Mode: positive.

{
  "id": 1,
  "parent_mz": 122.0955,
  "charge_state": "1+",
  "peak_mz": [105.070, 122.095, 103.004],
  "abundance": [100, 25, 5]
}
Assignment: The ion is C8H12N+. Eluted at 6.9 min.
Annotated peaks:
  105.070: C8H9+
  122.095: C8H12N+ precursor

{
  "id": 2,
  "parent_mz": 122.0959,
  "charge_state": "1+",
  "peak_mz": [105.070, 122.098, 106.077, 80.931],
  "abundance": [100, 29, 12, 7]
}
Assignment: The ion is C8H12N+. Eluted at 6.9 min.
Annotated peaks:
  105.070: C8H9+
  106.077: C8H10+•

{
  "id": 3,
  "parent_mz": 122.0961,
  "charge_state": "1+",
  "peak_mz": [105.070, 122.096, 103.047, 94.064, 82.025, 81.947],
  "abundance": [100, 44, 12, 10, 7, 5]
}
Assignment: The ion is C8H12N+. Eluted at 7.0 min.
Annotated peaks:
  94.064: C6H8N+
  105.070: C8H9+
  122.096: C8H12N+ precursor

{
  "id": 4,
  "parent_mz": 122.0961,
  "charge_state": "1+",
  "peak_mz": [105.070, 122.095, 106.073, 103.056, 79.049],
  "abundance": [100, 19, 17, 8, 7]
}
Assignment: The ion is C8H12N+. Class: Benzene and substituted derivatives. Eluted at 7.0 min.
Annotated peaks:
  105.070: C8H9+
  122.095: C8H12N+ precursor

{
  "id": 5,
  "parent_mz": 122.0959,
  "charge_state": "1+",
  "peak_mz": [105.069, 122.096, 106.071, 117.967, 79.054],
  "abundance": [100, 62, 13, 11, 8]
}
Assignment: The ion is C8H12N+. Class: Benzene and substituted derivatives. Eluted at 7.2 min.
Annotated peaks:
  79.054: C6H7+
  105.069: C8H9+
  122.096: C8H12N+ precursor

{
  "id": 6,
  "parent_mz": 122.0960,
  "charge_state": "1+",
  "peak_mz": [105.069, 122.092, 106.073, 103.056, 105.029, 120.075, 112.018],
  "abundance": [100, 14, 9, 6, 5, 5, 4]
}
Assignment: The ion is C8H12N+. Class: Benzene and substituted derivatives. Eluted at 7.3 min.
Annotated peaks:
  105.069: C8H9+

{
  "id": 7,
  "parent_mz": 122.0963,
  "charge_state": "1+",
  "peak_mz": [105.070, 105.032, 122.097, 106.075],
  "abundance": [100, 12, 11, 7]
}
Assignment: The ion is C8H12N+. Class: Benzene and substituted derivatives. Eluted at 7.4 min.
Annotated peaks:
  105.070: C8H9+
  122.097: C8H12N+ precursor

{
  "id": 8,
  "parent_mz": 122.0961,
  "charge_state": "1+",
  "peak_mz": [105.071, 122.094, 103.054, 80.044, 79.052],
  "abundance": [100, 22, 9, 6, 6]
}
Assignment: The ion is C8H12N+. Class: Benzene and substituted derivatives. Eluted at 7.4 min.
Annotated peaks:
  105.071: C8H9+

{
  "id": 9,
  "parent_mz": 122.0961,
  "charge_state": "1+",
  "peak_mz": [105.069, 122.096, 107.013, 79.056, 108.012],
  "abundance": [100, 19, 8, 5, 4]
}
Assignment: The ion is C8H12N+. Eluted at 7.5 min.
Annotated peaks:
  105.069: C8H9+
  122.096: C8H12N+ precursor

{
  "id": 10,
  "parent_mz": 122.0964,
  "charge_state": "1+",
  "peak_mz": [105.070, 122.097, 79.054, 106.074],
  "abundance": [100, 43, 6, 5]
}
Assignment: The ion is C8H12N+. Class: Benzene and substituted derivatives. Eluted at 7.5 min.
Annotated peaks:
  79.054: C6H7+
  105.070: C8H9+
  122.097: C8H12N+ precursor

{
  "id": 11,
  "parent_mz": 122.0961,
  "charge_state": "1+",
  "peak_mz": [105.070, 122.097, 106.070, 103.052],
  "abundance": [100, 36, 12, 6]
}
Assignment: The ion is C8H12N+. Class: Benzene and substituted derivatives. Eluted at 7.6 min.
Annotated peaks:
  105.070: C8H9+
  122.097: C8H12N+ precursor

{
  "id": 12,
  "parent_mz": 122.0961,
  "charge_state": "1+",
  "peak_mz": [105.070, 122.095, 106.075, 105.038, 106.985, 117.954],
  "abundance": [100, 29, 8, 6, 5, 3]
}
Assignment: The ion is C8H12N+. Class: Benzene and substituted derivatives. Eluted at 7.6 min.
Annotated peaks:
  105.070: C8H9+
  122.095: C8H12N+ precursor

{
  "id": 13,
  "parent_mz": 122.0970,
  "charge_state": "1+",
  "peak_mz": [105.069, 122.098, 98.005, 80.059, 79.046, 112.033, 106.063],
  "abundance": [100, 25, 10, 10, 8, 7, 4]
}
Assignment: The ion is C8H12N+. Eluted at 7.7 min.
Annotated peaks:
  105.069: C8H9+

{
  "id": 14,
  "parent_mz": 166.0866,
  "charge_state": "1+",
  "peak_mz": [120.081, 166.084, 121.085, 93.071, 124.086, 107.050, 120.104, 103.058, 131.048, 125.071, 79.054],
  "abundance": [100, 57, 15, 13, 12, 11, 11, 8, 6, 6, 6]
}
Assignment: [M+H]+ of C9H11NO2. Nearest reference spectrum Phenylalanine, NC(Cc1ccccc1)C(=O)O; the fit is partial, so an isomer is as likely. Class: Organic acids and derivatives > Carboxylic acids and derivatives. Eluted at 9.1 min.
Annotated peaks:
  79.054: C6H7+
  93.071: C7H9+
  107.050: C7H7O+
  131.048: C9H7O+
  166.084: C9H12NO2+ precursor

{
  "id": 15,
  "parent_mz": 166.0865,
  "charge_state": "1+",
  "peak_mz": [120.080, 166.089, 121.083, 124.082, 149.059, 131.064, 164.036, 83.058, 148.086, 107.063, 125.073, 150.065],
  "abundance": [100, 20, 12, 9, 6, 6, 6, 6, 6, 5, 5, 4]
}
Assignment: Ion C9H12NO2+, likely [M+H]+ of C9H11NO2; structure open. Eluted at 9.1 min.
Annotated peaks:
  149.059: C9H9O2+
Possible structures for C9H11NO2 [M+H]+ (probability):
  Phenylalanine, NC(Cc1ccccc1)C(=O)O, p=34%
  something else, p=66%

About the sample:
Organism listed for the study: Homo sapiens
Acquired on: maXis
This injection: method: C18 reverse phase, positive ESI, maXis Impact HD; material: culture supernatant; setting: anaerobic; strain: Propionibacterium acnes HL007PA1; extract: SPE, 100% methanol elution; medium: reinforced clostridial medium
Data set: HMP cultures full set
